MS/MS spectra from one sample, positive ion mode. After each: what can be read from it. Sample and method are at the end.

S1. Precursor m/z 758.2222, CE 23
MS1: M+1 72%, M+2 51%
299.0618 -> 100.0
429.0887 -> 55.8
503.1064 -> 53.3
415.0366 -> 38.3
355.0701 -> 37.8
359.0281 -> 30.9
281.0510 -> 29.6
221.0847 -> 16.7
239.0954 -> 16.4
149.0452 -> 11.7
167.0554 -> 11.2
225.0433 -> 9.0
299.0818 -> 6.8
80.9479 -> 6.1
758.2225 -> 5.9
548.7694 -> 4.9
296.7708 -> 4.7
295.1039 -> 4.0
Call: No confident match or formula. Retention 24.8 min.

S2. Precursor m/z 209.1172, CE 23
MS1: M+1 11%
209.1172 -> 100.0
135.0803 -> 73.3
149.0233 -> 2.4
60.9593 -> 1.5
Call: Ion formula C12H17O3+; adduct and structure open. Retention 26.6 min.
Peak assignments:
  135.0803 C9H11O+ loss of C3H6O2
  209.1172 precursor

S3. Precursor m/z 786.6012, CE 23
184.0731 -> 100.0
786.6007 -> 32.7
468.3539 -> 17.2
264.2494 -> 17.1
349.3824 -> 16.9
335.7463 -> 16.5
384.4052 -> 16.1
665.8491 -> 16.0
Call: Level 3: PC 36:2 | C44H84NO8P | [M+H]+. Retention 26.5 min.
Peak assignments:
  184.0731 C5H15NO4P+
  349.3824 C25H49+
  786.6007 precursor

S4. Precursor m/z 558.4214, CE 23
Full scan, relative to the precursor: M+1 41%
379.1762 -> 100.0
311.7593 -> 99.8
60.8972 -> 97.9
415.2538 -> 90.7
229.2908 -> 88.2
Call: Unassigned. Retention 26.5 min.

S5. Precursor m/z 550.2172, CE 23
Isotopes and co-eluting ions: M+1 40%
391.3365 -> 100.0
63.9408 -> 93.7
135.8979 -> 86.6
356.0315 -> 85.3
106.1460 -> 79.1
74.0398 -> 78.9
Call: Unassigned. Retention 25.7 min.

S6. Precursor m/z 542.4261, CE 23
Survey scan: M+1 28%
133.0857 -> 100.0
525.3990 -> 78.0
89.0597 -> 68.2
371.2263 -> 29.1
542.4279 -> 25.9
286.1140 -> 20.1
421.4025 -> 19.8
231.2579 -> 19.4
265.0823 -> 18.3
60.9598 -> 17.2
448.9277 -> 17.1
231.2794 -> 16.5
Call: Likely formula C27H56O9 ([M+NH4]+, ion C27H60NO9+). Retention 26.7 min.
Structure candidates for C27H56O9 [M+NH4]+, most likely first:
  CCCCCCCCCCCOCCOCCOCCOCCOCCOCCOCCOCCO: 29%
  other: 71%
Peak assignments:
  89.0597 C4H9O2+
  133.0857 C6H13O3+
  371.2263 C16H35O9+
  525.3990 C27H57O9+ loss of NH3
  542.4279 precursor

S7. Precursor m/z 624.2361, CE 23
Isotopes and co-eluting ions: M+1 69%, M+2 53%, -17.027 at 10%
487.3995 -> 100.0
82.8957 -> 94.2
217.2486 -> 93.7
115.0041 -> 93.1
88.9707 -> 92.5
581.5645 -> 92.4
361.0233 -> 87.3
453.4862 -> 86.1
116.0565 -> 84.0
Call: Not annotated. Retention 24.8 min.

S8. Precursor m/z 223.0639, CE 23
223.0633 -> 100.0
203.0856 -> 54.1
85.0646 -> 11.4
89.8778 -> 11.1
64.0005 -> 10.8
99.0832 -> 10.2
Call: Not annotated. Retention 26.0 min.

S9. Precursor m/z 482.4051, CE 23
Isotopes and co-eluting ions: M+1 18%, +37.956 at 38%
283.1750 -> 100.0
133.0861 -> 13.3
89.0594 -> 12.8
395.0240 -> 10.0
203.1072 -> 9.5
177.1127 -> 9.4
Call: Likely formula C25H52O7 ([M+NH4]+, ion C25H56NO7+). Retention 26.8 min.
Structure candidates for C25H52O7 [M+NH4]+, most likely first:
  CCCCCCCCCCCCCOCCOCCOCCOCCOCCOCCO: 19%
  CCCCCCCCCCCC(C)OCCOCCOCCOCCOCCOCCO (in silico): 10%
  other: 71%
Peak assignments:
  283.1750 C12H27O7+

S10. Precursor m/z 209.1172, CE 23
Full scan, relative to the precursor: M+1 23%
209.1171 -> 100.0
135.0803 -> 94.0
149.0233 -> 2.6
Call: Ion formula C12H17O3+; adduct and structure open. Retention 26.9 min.
Peak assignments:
  135.0803 C9H11O+ loss of C3H6O2
  209.1171 precursor

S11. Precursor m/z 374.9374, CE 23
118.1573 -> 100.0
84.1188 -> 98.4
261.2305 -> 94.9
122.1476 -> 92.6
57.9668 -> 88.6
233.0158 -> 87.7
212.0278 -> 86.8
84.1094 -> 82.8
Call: Unknown. Retention 25.3 min.

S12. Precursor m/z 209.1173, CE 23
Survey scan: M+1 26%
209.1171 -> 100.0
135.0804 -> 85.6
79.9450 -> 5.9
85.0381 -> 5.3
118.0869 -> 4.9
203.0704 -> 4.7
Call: Ion formula C12H17O3+; adduct and structure open. Retention 25.9 min.
Structure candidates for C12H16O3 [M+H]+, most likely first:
  ethyl 2-(4-methoxyphenyl)propanoate, CCOC(=O)C(C)c1ccc(OC)cc1: 14%
  other: 86%
Peak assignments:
  135.0804 C9H11O+ loss of C3H6O2
  209.1171 precursor

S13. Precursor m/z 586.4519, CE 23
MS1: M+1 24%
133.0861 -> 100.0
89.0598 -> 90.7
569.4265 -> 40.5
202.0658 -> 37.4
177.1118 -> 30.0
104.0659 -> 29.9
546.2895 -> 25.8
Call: Likely formula C29H60O10 ([M+NH4]+, ion C29H64NO10+). Retention 26.8 min.
Structure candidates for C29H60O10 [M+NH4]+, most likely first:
  CCCCCCCCCCCOCCOCCOCCOCCOCCOCCOCCOCCOCCO: 45%
  other: 55%
Peak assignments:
  89.0598 C4H9O2+
  133.0861 C6H13O3+
  177.1118 C8H17O4+
  569.4265 C29H61O10+ loss of NH3

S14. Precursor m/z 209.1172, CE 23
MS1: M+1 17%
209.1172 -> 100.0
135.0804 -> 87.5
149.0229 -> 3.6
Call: Ion formula C12H17O3+; adduct and structure open. Retention 26.7 min.
Peak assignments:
  135.0804 C9H11O+ loss of C3H6O2
  209.1172 precursor

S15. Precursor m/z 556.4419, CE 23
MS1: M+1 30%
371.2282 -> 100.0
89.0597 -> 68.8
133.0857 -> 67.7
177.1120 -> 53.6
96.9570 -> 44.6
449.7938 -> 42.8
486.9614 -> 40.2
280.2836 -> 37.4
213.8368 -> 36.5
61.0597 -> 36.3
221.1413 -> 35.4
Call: Ion formula C28H62NO9+; adduct and structure open. Retention 26.6 min.
Peak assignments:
  89.0597 C4H9O2+
  133.0857 C6H13O3+
  177.1120 C8H17O4+
  221.1413 C13H19NO2+•
  371.2282 C16H35O9+

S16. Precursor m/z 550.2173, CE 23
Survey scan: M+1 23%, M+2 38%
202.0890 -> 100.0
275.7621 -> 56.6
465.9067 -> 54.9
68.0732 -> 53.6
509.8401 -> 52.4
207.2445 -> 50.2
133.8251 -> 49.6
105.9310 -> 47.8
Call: Unassigned. Retention 25.9 min.

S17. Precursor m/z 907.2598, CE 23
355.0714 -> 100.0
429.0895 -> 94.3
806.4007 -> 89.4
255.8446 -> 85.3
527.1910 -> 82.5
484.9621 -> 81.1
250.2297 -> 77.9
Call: No confident match or formula. Retention 25.1 min.

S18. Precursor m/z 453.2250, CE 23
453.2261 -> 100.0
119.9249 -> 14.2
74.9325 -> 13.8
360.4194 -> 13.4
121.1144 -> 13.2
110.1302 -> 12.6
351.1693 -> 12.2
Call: No annotation. Retention 26.4 min.

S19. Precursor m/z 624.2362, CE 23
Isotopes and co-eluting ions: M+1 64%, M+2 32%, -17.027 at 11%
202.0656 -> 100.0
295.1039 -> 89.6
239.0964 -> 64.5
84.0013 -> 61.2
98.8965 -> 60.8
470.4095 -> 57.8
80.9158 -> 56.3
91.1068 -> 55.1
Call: Not annotated. Retention 26.6 min.

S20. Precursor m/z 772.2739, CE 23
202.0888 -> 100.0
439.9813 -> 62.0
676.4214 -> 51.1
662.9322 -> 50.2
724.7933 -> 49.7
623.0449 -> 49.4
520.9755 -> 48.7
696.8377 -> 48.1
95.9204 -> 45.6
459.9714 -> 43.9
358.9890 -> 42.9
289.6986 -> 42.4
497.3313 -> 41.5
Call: Unassigned. Retention 26.1 min.

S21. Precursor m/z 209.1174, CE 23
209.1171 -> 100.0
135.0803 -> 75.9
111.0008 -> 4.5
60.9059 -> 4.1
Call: Ion formula C12H17O3+; adduct and structure open. Retention 25.0 min.
Peak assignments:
  135.0803 C9H11O+ loss of C3H6O2
  209.1171 precursor

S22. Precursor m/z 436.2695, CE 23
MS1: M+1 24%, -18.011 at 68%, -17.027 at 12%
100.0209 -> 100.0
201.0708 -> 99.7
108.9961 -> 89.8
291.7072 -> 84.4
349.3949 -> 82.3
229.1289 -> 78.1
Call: Not annotated. Retention 26.3 min.

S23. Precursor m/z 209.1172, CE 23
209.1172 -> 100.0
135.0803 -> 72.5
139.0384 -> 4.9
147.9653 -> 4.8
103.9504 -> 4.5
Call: Ion formula C12H17O3+; adduct and structure open. Retention 24.6 min.
Peak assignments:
  135.0803 C9H11O+ loss of C3H6O2
  139.0384 C7H7O3+ loss of C5H10
  209.1172 precursor

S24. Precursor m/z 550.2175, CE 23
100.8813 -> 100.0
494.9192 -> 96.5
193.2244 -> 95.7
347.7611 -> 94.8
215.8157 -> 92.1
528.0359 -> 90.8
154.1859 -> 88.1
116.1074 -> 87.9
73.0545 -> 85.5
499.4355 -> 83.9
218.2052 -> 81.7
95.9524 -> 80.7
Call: No annotation. Retention 25.3 min.

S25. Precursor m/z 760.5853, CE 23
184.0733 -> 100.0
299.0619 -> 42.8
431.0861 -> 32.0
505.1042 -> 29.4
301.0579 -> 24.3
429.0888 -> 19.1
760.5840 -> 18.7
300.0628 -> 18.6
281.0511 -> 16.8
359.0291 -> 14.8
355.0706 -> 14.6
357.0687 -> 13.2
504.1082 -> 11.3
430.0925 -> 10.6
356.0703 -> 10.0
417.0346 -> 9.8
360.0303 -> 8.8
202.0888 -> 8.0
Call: phosphatidylcholine; PC 34:1; C42H82NO8P; [M+H]+. Retention 26.5 min.
Peak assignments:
  184.0733 C5H15NO4P+
  760.5840 precursor

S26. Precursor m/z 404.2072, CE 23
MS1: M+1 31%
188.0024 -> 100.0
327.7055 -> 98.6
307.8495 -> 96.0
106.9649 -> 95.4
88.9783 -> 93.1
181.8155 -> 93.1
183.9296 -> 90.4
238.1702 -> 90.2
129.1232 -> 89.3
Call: No annotation. Retention 24.7 min.

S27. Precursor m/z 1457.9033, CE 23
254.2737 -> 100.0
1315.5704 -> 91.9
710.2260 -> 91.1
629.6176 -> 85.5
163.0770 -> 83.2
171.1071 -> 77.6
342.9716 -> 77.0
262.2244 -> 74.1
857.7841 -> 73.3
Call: Unassigned. Retention 25.1 min.

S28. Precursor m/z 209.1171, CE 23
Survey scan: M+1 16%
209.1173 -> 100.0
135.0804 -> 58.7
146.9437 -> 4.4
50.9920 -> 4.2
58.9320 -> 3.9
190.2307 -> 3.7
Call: Ion formula C12H17O3+; adduct and structure open. Retention 26.0 min.
Peak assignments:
  135.0804 C9H11O+ loss of C3H6O2
  209.1173 precursor

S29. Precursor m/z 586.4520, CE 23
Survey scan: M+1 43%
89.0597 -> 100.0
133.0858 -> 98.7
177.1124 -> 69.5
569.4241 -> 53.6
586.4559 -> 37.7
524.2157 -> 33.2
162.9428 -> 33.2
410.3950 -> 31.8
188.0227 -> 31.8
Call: Likely formula C29H60O10 ([M+NH4]+, ion C29H64NO10+). Class: Organooxygen compounds. Retention 26.6 min.
Structure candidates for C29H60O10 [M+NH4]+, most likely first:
  CCCCCCCCCCCOCCOCCOCCOCCOCCOCCOCCOCCOCCO: 45%
  other: 55%
Peak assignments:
  89.0597 C4H9O2+
  133.0858 C6H13O3+
  177.1124 C8H17O4+
  569.4241 C29H61O10+ loss of NH3
  586.4559 precursor

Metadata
Species: Homo sapiens
Instrument: Thermo Orbitrap Exploris 240
Time: 72 hours post infection
Strain: HFF-hTERT fibroblasts
Treatment: mock infection
Material: cultured fibroblast cells
Run details: chromatography: Reversed phase; Phenomenex Kinetex C18 (100 x 2.1mm,2.6um); infection status: Uninfected
Dataset: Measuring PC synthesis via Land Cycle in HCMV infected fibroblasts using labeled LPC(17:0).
